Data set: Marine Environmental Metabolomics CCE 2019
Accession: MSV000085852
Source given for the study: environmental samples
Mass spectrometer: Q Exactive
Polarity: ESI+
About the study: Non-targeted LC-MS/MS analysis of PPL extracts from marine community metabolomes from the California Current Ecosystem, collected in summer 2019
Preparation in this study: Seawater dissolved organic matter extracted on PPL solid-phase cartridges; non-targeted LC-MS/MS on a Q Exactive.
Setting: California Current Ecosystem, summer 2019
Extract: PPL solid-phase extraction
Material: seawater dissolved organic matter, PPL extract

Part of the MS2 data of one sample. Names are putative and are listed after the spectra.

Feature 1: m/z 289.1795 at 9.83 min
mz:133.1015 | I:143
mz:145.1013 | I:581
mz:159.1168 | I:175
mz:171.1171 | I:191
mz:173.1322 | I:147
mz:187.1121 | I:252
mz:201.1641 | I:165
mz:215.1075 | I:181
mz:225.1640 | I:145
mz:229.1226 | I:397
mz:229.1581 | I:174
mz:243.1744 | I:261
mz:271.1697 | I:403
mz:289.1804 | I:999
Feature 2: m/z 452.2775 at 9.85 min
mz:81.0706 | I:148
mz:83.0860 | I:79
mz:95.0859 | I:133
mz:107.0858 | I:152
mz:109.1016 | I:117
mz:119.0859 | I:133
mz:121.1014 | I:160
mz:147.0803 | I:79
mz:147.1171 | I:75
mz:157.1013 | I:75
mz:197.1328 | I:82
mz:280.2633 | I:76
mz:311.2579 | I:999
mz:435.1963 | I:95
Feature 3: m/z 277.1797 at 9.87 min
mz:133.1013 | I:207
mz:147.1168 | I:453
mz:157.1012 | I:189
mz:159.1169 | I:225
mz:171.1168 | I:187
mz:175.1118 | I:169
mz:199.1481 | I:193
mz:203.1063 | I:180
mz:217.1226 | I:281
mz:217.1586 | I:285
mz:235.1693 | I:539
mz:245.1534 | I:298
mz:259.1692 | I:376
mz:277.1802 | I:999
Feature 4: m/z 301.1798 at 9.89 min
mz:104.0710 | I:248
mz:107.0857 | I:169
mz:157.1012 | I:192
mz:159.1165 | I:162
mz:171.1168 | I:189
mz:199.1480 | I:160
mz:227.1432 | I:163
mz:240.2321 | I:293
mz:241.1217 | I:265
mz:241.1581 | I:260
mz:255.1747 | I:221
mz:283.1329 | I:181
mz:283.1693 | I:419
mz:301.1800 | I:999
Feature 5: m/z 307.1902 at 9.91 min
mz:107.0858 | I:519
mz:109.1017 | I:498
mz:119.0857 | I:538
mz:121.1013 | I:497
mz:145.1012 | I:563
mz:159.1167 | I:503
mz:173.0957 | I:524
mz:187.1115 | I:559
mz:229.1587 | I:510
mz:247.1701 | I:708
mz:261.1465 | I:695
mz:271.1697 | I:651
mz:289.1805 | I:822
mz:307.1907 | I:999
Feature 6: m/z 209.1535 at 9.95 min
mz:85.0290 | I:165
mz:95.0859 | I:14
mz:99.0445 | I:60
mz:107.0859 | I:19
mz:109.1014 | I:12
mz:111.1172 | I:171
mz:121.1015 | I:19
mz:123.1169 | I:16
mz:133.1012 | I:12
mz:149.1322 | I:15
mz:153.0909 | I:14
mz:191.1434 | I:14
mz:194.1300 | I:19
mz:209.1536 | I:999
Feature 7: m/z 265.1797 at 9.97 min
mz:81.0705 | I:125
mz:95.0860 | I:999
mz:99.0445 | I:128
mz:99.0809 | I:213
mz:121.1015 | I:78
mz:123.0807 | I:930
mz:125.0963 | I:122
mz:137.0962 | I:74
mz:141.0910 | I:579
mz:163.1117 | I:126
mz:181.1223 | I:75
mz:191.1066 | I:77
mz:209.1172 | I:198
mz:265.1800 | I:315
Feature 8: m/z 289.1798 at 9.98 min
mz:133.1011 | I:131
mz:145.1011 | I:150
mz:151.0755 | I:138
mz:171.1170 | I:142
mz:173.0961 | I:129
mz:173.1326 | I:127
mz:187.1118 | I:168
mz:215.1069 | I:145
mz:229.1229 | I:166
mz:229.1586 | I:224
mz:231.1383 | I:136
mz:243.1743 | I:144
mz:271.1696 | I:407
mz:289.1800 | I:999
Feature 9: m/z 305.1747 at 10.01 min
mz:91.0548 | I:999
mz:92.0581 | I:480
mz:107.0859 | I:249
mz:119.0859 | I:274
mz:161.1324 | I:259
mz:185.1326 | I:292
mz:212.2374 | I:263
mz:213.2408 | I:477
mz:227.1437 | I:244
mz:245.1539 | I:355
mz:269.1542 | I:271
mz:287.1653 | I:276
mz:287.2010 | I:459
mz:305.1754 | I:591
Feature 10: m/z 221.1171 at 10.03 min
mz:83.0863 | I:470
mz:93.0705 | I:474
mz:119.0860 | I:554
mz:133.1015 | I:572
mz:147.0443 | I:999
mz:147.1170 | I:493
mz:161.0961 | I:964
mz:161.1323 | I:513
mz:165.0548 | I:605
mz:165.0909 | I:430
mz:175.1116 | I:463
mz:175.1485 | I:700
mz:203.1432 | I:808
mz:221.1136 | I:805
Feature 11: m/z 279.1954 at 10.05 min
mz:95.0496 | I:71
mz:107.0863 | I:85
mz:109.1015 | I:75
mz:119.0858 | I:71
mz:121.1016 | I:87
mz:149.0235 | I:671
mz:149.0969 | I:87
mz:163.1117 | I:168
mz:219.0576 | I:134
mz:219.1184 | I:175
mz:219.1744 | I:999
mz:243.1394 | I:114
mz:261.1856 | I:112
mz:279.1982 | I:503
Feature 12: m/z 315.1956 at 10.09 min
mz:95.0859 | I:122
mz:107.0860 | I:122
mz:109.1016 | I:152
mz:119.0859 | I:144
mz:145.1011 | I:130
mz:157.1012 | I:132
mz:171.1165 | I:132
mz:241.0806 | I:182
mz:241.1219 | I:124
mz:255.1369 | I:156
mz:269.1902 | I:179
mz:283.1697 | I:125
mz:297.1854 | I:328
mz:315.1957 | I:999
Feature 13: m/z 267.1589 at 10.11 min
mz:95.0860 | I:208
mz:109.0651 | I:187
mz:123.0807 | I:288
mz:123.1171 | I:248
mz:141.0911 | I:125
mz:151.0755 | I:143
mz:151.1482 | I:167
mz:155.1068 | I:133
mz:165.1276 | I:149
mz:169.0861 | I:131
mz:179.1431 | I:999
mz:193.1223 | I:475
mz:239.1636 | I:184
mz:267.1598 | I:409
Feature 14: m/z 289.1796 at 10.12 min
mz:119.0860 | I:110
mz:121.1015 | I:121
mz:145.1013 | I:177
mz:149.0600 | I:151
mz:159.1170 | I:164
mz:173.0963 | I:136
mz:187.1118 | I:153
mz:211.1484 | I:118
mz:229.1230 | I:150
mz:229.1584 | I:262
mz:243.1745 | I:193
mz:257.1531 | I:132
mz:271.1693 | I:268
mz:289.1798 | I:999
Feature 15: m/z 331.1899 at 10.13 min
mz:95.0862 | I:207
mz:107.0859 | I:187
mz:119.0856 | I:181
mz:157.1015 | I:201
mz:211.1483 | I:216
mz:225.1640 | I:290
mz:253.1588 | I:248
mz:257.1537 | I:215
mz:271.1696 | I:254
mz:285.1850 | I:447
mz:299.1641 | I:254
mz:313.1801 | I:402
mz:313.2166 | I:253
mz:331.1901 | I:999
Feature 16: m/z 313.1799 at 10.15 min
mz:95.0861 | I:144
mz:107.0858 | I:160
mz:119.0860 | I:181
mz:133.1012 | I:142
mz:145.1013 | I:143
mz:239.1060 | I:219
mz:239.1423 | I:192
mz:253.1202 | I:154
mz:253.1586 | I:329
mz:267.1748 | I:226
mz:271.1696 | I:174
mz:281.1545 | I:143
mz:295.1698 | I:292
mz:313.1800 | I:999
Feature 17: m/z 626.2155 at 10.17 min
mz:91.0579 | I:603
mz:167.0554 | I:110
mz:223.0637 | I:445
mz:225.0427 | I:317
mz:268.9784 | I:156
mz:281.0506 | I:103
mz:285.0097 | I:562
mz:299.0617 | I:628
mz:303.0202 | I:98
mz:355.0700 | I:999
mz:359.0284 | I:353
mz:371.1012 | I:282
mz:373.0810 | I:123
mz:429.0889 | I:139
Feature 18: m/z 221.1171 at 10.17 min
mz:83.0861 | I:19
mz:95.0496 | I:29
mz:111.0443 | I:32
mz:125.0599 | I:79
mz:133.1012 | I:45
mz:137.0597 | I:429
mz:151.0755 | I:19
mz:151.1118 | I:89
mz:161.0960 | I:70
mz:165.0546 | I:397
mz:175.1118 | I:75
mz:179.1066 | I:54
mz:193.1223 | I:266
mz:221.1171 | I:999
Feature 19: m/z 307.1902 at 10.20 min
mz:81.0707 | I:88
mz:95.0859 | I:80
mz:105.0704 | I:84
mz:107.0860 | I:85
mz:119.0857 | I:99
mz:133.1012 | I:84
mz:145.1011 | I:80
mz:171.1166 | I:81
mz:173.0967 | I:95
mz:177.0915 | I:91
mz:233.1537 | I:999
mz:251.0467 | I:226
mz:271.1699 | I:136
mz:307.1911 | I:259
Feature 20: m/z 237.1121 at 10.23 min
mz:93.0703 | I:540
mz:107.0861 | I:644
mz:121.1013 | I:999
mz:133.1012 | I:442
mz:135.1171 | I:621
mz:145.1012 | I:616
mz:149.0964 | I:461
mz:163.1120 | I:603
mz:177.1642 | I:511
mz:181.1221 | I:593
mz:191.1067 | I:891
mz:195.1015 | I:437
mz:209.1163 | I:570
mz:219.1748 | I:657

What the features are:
1 (289.1795): The ion is C18H25O3+.
Annotated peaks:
  133.1015 C10H13+
  145.1013 C11H13+
  159.1168 C12H15+
  171.1171 C13H15+
  173.1322 C13H17+
  187.1121 C13H15O+
  201.1641 C15H21+ (loss of C3H4O3)
  215.1075 C14H15O2+ (loss of C4H10O)
  225.1640 C17H21+ (loss of CH2O2 + H2O)
  229.1226 C15H17O2+ (loss of C3H8O)
  243.1744 C17H23O+ (loss of CH2O2)
  271.1697 C18H23O2+ (loss of H2O)
  289.1804 precursor
2 (452.2775): Fragments are those of a lysophosphatidylethanolamine. Mass fits LPE 16:1, C21H42NO7P, as [M+H]+.
Annotated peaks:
  81.0706 C6H9+
  83.0860 C6H11+
  95.0859 C7H11+
  107.0858 C8H11+
  109.1016 C8H13+
  119.0859 C9H11+
  121.1014 C9H13+
  147.0803 C10H11O+
  147.1171 C11H15+
  157.1013 C12H13+
  197.1328 C15H17+
  280.2633 C18H34NO+
  311.2579 C19H35O3+
3 (277.1797): The ion is C17H25O3+.
Annotated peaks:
  133.1013 C10H13+
  147.1168 C11H15+
  157.1012 C12H13+
  159.1169 C12H15+
  171.1168 C13H15+
  175.1118 C12H15O+
  199.1481 C15H19+ (loss of C2H6O3)
  217.1226 C14H17O2+ (loss of C3H8O)
  217.1586 C15H21O+ (loss of C2H4O2)
  235.1693 C15H23O2+ (loss of C2H2O)
  259.1692 C17H23O2+ (loss of H2O)
  277.1802 precursor
4 (301.1798): The ion is C19H25O3+.
Annotated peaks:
  107.0857 C8H11+
  157.1012 C12H13+
  159.1165 C12H15+
  171.1168 C13H15+
  199.1480 C15H19+
  227.1432 C16H19O+ (loss of C3H6O2)
  255.1747 C18H23O+ (loss of CH2O2)
  283.1693 C19H23O2+ (loss of H2O)
  301.1800 precursor
5 (307.1902): The ion is C18H27O4+.
Annotated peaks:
  107.0858 C8H11+
  109.1017 C8H13+
  119.0857 C9H11+
  121.1013 C9H13+
  145.1012 C11H13+
  159.1167 C12H15+
  187.1115 C13H15O+
  229.1587 C16H21O+ (loss of C2H6O3)
  247.1701 C16H23O2+ (loss of C2H4O2)
  271.1697 C18H23O2+ (loss of 2 H2O)
  289.1805 C18H25O3+ (loss of H2O)
  307.1907 precursor
6 (209.1535): The ion is C13H21O2+.
Annotated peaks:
  85.0290 C4H5O2+
  95.0859 C7H11+
  99.0445 C5H7O2+
  107.0859 C8H11+
  109.1014 C8H13+
  111.1172 C8H15+ (loss of C5H6O2)
  121.1015 C9H13+ (loss of C4H8O2)
  123.1169 C9H15+ (loss of C4H6O2)
  133.1012 C10H13+ (loss of C3H8O2)
  149.1322 C11H17+ (loss of C2H4O2)
  153.0909 C9H13O2+ (loss of C4H8)
  191.1434 C13H19O+ (loss of H2O)
  194.1300 C12H18O2+•
  209.1536 precursor
7 (265.1797): The ion is C16H25O3+.
Annotated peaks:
  81.0705 C6H9+
  95.0860 C7H11+
  99.0445 C5H7O2+
  99.0809 C6H11O+
  121.1015 C9H13+
  123.0807 C8H11O+
  125.0963 C8H13O+
  137.0962 C9H13O+
  141.0910 C8H13O2+
  163.1117 C11H15O+
  181.1223 C11H17O2+ (loss of C5H8O)
  191.1066 C12H15O2+ (loss of C4H10O)
  209.1172 C12H17O3+ (loss of C4H8)
  265.1800 precursor
8 (289.1798): The ion is C18H25O3+.
Annotated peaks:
  133.1011 C10H13+
  145.1011 C11H13+
  151.0755 C9H11O2+
  171.1170 C13H15+
  173.0961 C12H13O+
  173.1326 C13H17+
  187.1118 C13H15O+
  215.1069 C14H15O2+ (loss of C4H10O)
  229.1229 C15H17O2+ (loss of C3H8O)
  229.1586 C16H21O+ (loss of C2H4O2)
  231.1383 C15H19O2+ (loss of C3H6O)
  243.1743 C17H23O+ (loss of CH2O2)
  271.1696 C18H23O2+ (loss of H2O)
  289.1800 precursor
9 (305.1747): The ion is C18H25O4+.
Annotated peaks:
  91.0548 C7H7+
  107.0859 C8H11+
  119.0859 C9H11+
  161.1324 C12H17+
  185.1326 C14H17+
  227.1437 C16H19O+ (loss of C2H6O3)
  245.1539 C16H21O2+ (loss of C2H4O2)
  269.1542 C18H21O2+ (loss of 2 H2O)
  287.1653 C18H23O3+ (loss of H2O)
  305.1754 precursor
10 (221.1171): The ion is C13H17O3+.
Annotated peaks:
  83.0863 C6H11+
  93.0705 C7H9+
  119.0860 C9H11+
  133.1015 C10H13+ (loss of C3H4O3)
  147.0443 C9H7O2+ (loss of C4H10O)
  147.1170 C11H15+ (loss of C2H2O3)
  161.0961 C11H13O+ (loss of C2H4O2)
  165.0548 C9H9O3+ (loss of C4H8)
  165.0909 C10H13O2+ (loss of C3H4O)
  175.1116 C12H15O+ (loss of CH2O2)
11 (279.1954): No annotation.
12 (315.1956): The ion is C20H27O3+.
Annotated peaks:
  95.0859 C7H11+
  107.0860 C8H11+
  109.1016 C8H13+
  119.0859 C9H11+
  145.1011 C11H13+
  157.1012 C12H13+
  171.1165 C13H15+
  269.1902 C19H25O+ (loss of CH2O2)
  283.1697 C19H23O2+ (loss of CH4O)
  297.1854 C20H25O2+ (loss of H2O)
  315.1957 precursor
13 (267.1589): The ion is C15H23O4+.
Annotated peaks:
  95.0860 C7H11+
  109.0651 C7H9O+
  123.0807 C8H11O+
  123.1171 C9H15+
  141.0911 C8H13O2+
  151.0755 C9H11O2+
  151.1482 C11H19+
  155.1068 C9H15O2+
  165.1276 C11H17O+
  169.0861 C9H13O3+ (loss of C6H10O)
  179.1431 C12H19O+ (loss of C3H4O3)
  193.1223 C12H17O2+ (loss of C3H6O2)
  267.1598 precursor
14 (289.1796): The ion is C18H25O3+.
Annotated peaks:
  119.0860 C9H11+
  121.1015 C9H13+
  145.1013 C11H13+
  149.0600 C9H9O2+
  159.1170 C12H15+
  173.0963 C12H13O+
  187.1118 C13H15O+
  211.1484 C16H19+ (loss of C2H6O3)
  229.1230 C15H17O2+ (loss of C3H8O)
  243.1745 C17H23O+ (loss of CH2O2)
  271.1693 C18H23O2+ (loss of H2O)
  289.1798 precursor
15 (331.1899): The ion is C20H27O4+.
Annotated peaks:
  95.0862 C7H11+
  107.0859 C8H11+
  119.0856 C9H11+
  157.1015 C12H13+
  211.1483 C16H19+
  225.1640 C17H21+
  253.1588 C18H21O+ (loss of C2H6O3)
  257.1537 C17H21O2+ (loss of C3H6O2)
  271.1696 C18H23O2+ (loss of C2H4O2)
  285.1850 C19H25O2+ (loss of CH2O2)
  299.1641 C19H23O3+ (loss of CH4O)
  313.1801 C20H25O3+ (loss of H2O)
  331.1901 precursor
16 (313.1799): The ion is C20H25O3+.
Annotated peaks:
  95.0861 C7H11+
  107.0858 C8H11+
  119.0860 C9H11+
  133.1012 C10H13+
  145.1013 C11H13+
  253.1586 C18H21O+ (loss of C2H4O2)
  267.1748 C19H23O+ (loss of CH2O2)
  271.1696 C18H23O2+ (loss of C2H2O)
  281.1545 C19H21O2+ (loss of CH4O)
  295.1698 C20H23O2+ (loss of H2O)
  313.1800 precursor
17 (626.2155): No annotation.
18 (221.1171): The ion is C13H17O3+.
Annotated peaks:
  83.0861 C6H11+
  95.0496 C6H7O+
  111.0443 C6H7O2+
  125.0599 C7H9O2+ (loss of C6H8O)
  133.1012 C10H13+ (loss of C3H4O3)
  137.0597 C8H9O2+ (loss of C5H8O)
  151.0755 C9H11O2+ (loss of C4H6O)
  151.1118 C10H15O+ (loss of C3H2O2)
  161.0960 C11H13O+ (loss of C2H4O2)
  165.0546 C9H9O3+ (loss of C4H8)
  175.1118 C12H15O+ (loss of CH2O2)
  179.1066 C11H15O2+ (loss of C2H2O)
  193.1223 C12H17O2+ (loss of CO)
  221.1171 precursor
19 (307.1902): The ion is C18H27O4+.
Annotated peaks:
  81.0707 C6H9+
  95.0859 C7H11+
  105.0704 C8H9+
  107.0860 C8H11+
  119.0857 C9H11+
  133.1012 C10H13+
  145.1011 C11H13+
  171.1166 C13H15+
  173.0967 C12H13O+
  177.0915 C11H13O2+
  233.1537 C15H21O2+ (loss of C3H6O2)
  271.1699 C18H23O2+ (loss of 2 H2O)
  307.1911 precursor
20 (237.1121): The ion is C13H17O4+.
Annotated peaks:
  93.0703 C7H9+
  107.0861 C8H11+
  121.1013 C9H13+
  133.1012 C10H13+
  135.1171 C10H15+
  145.1012 C11H13+ (loss of C2H4O4)
  149.0964 C10H13O+ (loss of C3H4O3)
  163.1120 C11H15O+ (loss of C2H2O3)
  181.1221 C11H17O2+ (loss of C2O2)
  191.1067 C12H15O2+ (loss of CH2O2)
  195.1015 C11H15O3+ (loss of C2H2O)
